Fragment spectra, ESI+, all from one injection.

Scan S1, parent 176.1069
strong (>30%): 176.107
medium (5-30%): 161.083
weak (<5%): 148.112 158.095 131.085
C11H14NO+; most likely C11H13NO as [M+H]+. No structure assigned. RT = 519 s.
Peak assignments: 176.107 = C11H14NO+ (precursor); 161.083 = C10H11NO+•; 148.112 = C10H14N+ loss of CO; 131.085 = C10H11+ loss of CH3NO

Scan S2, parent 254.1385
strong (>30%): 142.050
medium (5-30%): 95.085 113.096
Composition C13H20NO4+; not identified further. RT = 522 s.
Peak assignments: 142.050 = C6H8NO3+; 113.096 = C7H13O+; 95.085 = C7H11+

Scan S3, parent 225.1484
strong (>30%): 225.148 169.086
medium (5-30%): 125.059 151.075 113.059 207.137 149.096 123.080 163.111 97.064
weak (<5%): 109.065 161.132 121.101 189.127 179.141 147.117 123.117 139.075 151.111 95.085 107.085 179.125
Composition C13H21O3+; not identified further. RT = 527 s.
Peak assignments: 225.148 = C13H21O3+ (precursor); 207.137 = C13H19O2+ loss of H2O; 189.127 = C13H17O+ loss of 2 H2O; 169.086 = C9H13O3+ loss of C4H8; 163.111 = C11H15O+ loss of C2H6O2; 161.132 = C12H17+ loss of CH2O2 + H2O; 151.111 = C10H15O+ loss of C3H6O2; 151.075 = C9H11O2+ loss of C4H10O; 149.096 = C10H13O+ loss of C3H8O2; 147.117 = C11H15+ loss of C2H6O3; 139.075 = C8H11O2+ loss of C5H10O; 125.059 = C7H9O2+; 123.117 = C9H15+; 123.080 = C8H11O+; 121.101 = C9H13+; 113.059 = C6H9O2+; 109.065 = C7H9O+; 107.085 = C8H11+; 97.064 = C6H9O+; 95.085 = C7H11+

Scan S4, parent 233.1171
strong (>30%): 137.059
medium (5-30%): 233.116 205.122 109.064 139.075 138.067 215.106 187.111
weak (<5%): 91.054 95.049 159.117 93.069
Composition C14H17O3+; not identified further. RT = 541 s.
Peak assignments: 233.116 = C14H17O3+ (precursor); 215.106 = C14H15O2+ loss of H2O; 205.122 = C13H17O2+ loss of CO; 187.111 = C13H15O+ loss of CH2O2; 159.117 = C12H15+ loss of C2H2O3; 139.075 = C8H11O2+ loss of C6H6O; 137.059 = C8H9O2+ loss of C6H8O; 109.064 = C7H9O+; 95.049 = C6H7O+; 93.069 = C7H9+; 91.054 = C7H7+

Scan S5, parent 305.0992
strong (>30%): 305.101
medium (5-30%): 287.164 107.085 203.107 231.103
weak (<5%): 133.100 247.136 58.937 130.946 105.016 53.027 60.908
Not annotated. RT = 569 s

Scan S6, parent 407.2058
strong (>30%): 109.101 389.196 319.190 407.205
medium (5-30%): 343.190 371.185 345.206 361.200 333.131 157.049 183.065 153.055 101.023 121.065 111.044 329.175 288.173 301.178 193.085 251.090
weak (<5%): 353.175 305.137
C22H31O7+; most likely C22H30O7 as [M+H]+. No structure assigned. RT = 598 s.
Peak assignments: 407.205 = C22H31O7+ (precursor); 389.196 = C22H29O6+ loss of H2O; 371.185 = C22H27O5+ loss of 2 H2O; 361.200 = C21H29O5+ loss of CH2O2; 353.175 = C22H25O4+ loss of 3 H2O; 345.206 = C21H29O4+ loss of CH2O3; 343.190 = C21H27O4+ loss of CH2O2 + H2O; 329.175 = C20H25O4+ loss of C2H6O3; 319.190 = C19H27O4+ loss of C3H4O3; 305.137 = C17H21O5+; 251.090 = C13H15O5+; 193.085 = C11H13O3+; 183.065 = C9H11O4+; 157.049 = C7H9O4+; 153.055 = C8H9O3+; 121.065 = C8H9O+; 111.044 = C6H7O2+; 109.101 = C8H13+; 101.023 = C4H5O3+

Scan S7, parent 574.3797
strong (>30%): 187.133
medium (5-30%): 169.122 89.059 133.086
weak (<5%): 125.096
C26H56NO12+; most likely C26H52O12 as [M+NH4]+. No structure assigned. Likely class: Fatty Acyls. RT = 615 s.
Peak assignments: 187.133 = C10H19O3+; 169.122 = C10H17O2+; 133.086 = C6H13O3+; 125.096 = C8H13O+; 89.059 = C4H9O2+
Candidates for C26H52O12 [M+NH4]+, with the chance of each: O=C(CCCCCCCO)OCCOCCOCCOCCOCCOCCOCCOCCOCCO (in silico): 16%; CCCCCC(O)CC(=O)OCCOCCOCCOCCOCCOCCOCCOCCOCCO (in silico): 3%; something else: 81%

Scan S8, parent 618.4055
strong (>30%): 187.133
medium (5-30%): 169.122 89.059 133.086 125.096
C28H60NO13+; most likely C28H56O13 as [M+NH4]+. No structure assigned. Likely class: Fatty Acyls. RT = 628 s.
Peak assignments: 187.133 = C10H19O3+; 169.122 = C10H17O2+; 133.086 = C6H13O3+; 125.096 = C8H13O+; 89.059 = C4H9O2+
Candidates for C28H56O13 [M+NH4]+, with the chance of each: O=C(CCCCCCCO)OCCOCCOCCOCCOCCOCCOCCOCCOCCOCCO (in silico): 16%; CCCCCC(O)CC(=O)OCCOCCOCCOCCOCCOCCOCCOCCOCCOCCO (in silico): 4%; something else: 80%

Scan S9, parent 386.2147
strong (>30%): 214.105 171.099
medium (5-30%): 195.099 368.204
Level 4: C17H33NO7 | [M+Na]+. RT = 646 s.
Peak assignments: 368.204 = C17H31NNaO6+ loss of H2O; 214.105 = C8H17NNaO4+; 195.099 = C9H16NaO3+; 171.099 = C7H16NaO3+

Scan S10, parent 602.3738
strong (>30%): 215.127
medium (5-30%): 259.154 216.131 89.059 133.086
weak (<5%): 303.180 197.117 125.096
C27H56NO13+; most likely C27H52O13 as [M+NH4]+. No structure assigned. RT = 665 s.
Peak assignments: 303.180 = C15H27O6+; 259.154 = C13H23O5+; 215.127 = C11H19O4+; 197.117 = C11H17O3+; 133.086 = C6H13O3+; 125.096 = C8H13O+; 89.059 = C4H9O2+
Candidates for C27H52O13 [M+NH4]+, with the chance of each: O=C(O)CCCCCCCC(=O)OCCOCCOCCOCCOCCOCCOCCOCCOCCO (in silico): 15%; O=C(CCCCCCCC(=O)OCCOCCOCCOCCOCCO)OCCOCCOCCOCCO (in silico): 7%; something else: 78%

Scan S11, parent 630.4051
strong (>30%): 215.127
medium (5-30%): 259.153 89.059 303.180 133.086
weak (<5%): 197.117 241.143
C29H60NO13+; most likely C29H56O13 as [M+NH4]+. No structure assigned. RT = 666 s.
Peak assignments: 303.180 = C15H27O6+; 259.153 = C13H23O5+; 241.143 = C13H21O4+; 215.127 = C11H19O4+; 197.117 = C11H17O3+; 133.086 = C6H13O3+; 89.059 = C4H9O2+

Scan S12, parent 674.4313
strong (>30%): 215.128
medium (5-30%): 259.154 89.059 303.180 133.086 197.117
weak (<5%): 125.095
C31H64NO14+; most likely C31H60O14 as [M+NH4]+. No structure assigned. RT = 677 s.
Peak assignments: 303.180 = C15H27O6+; 259.154 = C13H23O5+; 215.128 = C11H19O4+; 197.117 = C11H17O3+; 133.086 = C6H13O3+; 125.095 = C8H13O+; 89.059 = C4H9O2+

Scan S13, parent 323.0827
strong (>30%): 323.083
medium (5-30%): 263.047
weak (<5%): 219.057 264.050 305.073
Unknown. RT = 679 s

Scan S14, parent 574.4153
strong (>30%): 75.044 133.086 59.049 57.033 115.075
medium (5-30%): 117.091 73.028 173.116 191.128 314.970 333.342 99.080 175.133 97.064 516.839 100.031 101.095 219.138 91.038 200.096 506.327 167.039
C27H60NO11+; most likely C27H56O11 as [M+NH4]+. No structure assigned. RT = 726 s.
Peak assignments: 219.138 = C14H19O2+; 191.128 = C9H19O4+; 175.133 = C9H19O3+; 173.116 = C9H17O3+; 133.086 = C6H13O3+; 117.091 = C6H13O2+; 115.075 = C6H11O2+; 101.095 = C6H13O+; 99.080 = C6H11O+; 97.064 = C6H9O+; 91.038 = C3H7O3+; 75.044 = C3H7O2+; 73.028 = C3H5O2+; 59.049 = C3H7O+; 57.033 = C3H5O+

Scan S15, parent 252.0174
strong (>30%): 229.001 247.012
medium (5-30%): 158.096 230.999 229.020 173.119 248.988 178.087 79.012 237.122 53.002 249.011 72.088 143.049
Unassigned. RT = 773 s

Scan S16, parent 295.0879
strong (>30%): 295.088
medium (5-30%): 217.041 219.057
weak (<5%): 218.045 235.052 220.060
C18H16O2P+; most likely C18H15O2P as [M+H]+. No structure assigned. Likely class: Benzene and substituted derivatives. RT = 790 s.
Peak assignments: 295.088 = C18H16O2P+ (precursor); 219.057 = C12H12O2P+ loss of C6H4; 217.041 = C12H10O2P+ loss of C6H6
Candidates for C18H15O2P [M+H]+, with the chance of each: O=P(c1ccccc1)(c1ccccc1)c1ccccc1O: 30%; Phenol, 4-(diphenylphosphinyl)-, O=P(c1ccccc1)(c1ccccc1)c1ccc(O)cc1: 17%; 3-diphenylphosphorylphenol, O=P(c1ccccc1)(c1ccccc1)c1cccc(O)c1: 6%; O=P(Oc1ccccc1)(c1ccccc1)c1ccccc1: 4%; c1ccc(P2(c3ccccc3)(c3ccccc3)OO2)cc1: 3%; something else: 40%

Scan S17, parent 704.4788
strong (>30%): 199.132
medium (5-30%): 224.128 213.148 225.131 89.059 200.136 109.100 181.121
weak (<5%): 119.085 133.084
No confident match or formula. RT = 833 s

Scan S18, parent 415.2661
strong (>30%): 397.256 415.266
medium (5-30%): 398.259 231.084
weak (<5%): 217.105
C20H40NaO7+; most likely C20H40O7 as [M+Na]+. No structure assigned. RT = 846 s.
Peak assignments: 415.266 = C20H40NaO7+ (precursor); 397.256 = C20H38NaO6+ loss of H2O; 231.084 = C8H16NaO6+; 217.105 = C8H18NaO5+

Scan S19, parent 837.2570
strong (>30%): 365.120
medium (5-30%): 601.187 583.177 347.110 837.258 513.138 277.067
C40H46NaO18+; most likely C40H46O18 as [M+Na]+. No structure assigned. RT = 883 s.
Peak assignments: 837.258 = C40H46NaO18+ (precursor); 601.187 = C28H34NaO13+; 583.177 = C28H32NaO12+; 513.138 = C26H25O11+; 365.120 = C16H22NaO8+; 347.110 = C16H20NaO7+; 277.067 = C12H14NaO6+
Candidates for C40H46O18 [M+Na]+, with the chance of each: O=C(OCCOCCO)c1ccccc1C(=O)OCCOCCOC(=O)c1ccccc1C(=O)OCCOCCOC(=O)c1ccccc1C(=O)OCCOCCO (in silico): 14%; COCC(O)COC(=O)c1ccccc1C(=O)OCCOCCOC(=O)c1ccccc1C(=O)OCCOCCOC(=O)c1ccccc1C(=O)OCC(O)COC (in silico): 4%; something else: 82%

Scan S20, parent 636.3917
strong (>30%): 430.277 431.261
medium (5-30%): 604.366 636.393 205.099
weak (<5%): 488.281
Unknown. RT = 898 s

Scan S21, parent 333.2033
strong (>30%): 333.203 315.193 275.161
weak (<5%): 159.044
Composition C18H30NaO4+; not identified further. RT = 914 s.
Peak assignments: 333.203 = C18H30NaO4+ (precursor); 315.193 = C18H28NaO3+ loss of H2O; 275.161 = C15H24NaO3+ loss of C3H6O

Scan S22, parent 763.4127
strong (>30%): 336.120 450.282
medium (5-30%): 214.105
Unassigned. RT = 942 s

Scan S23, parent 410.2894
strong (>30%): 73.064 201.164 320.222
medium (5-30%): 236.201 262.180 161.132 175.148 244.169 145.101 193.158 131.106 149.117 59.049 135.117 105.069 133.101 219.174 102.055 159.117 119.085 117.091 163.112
Composition C23H40NO5+; not identified further. RT = 951 s.
Peak assignments: 320.222 = C19H30NO3+ loss of C4H10O2; 262.180 = C16H24NO2+; 236.201 = C15H26NO+; 219.174 = C15H23O+; 201.164 = C15H21+; 193.158 = C13H21O+; 175.148 = C13H19+; 163.112 = C11H15O+; 161.132 = C12H17+; 159.117 = C12H15+; 149.117 = C7H17O3+; 145.101 = C11H13+; 135.117 = C10H15+; 133.101 = C10H13+; 131.106 = C7H15O2+; 119.085 = C9H11+; 117.091 = C6H13O2+; 105.069 = C8H9+; 102.055 = C4H8NO2+; 73.064 = C4H9O+; 59.049 = C3H7O+

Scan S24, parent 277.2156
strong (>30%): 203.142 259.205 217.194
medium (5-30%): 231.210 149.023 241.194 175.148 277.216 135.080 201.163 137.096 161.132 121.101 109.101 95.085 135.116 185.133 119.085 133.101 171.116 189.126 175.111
Composition C18H29O2+; not identified further. RT = 963 s.
Peak assignments: 277.216 = C18H29O2+ (precursor); 259.205 = C18H27O+ loss of H2O; 241.194 = C18H25+ loss of 2 H2O; 231.210 = C17H27+ loss of CH2O2; 217.194 = C16H25+ loss of C2H4O2; 203.142 = C14H19O+ loss of C4H10O; 201.163 = C15H21+ loss of C3H8O2; 189.126 = C13H17O+ loss of C5H12O; 175.148 = C13H19+; 175.111 = C12H15O+; 161.132 = C12H17+; 137.096 = C9H13O+; 135.116 = C10H15+; 135.080 = C9H11O+; 133.101 = C10H13+; 121.101 = C9H13+; 119.085 = C9H11+; 109.101 = C8H13+; 95.085 = C7H11+

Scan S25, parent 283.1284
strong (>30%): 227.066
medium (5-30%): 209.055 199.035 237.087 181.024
C13H19N2O5+; most likely C13H18N2O5 as [M+H]+. No structure assigned. RT = 965 s.
Peak assignments: 237.087 = C11H13N2O4+ loss of C2H6O; 227.066 = C9H11N2O5+ loss of C4H8; 209.055 = C9H9N2O4+ loss of C4H10O; 199.035 = C7H7N2O5+ loss of C6H12; 181.024 = C7H5N2O4+
Candidates for C13H18N2O5 [M+H]+, with the chance of each: diethyl 2-amino-6-ethoxypyridine-3,5-dicarboxylate, CCOC(=O)c1cc(C(=O)OCC)c(OCC)nc1N: 37%; something else: 63%

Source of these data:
Source given for the study: environmental samples
Instrument: Q Exactive
Preparation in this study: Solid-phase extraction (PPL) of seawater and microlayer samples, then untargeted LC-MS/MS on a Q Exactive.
Extract: solid-phase extraction (PPL)
Setting: seaspray mesocosm
Material: filter
Data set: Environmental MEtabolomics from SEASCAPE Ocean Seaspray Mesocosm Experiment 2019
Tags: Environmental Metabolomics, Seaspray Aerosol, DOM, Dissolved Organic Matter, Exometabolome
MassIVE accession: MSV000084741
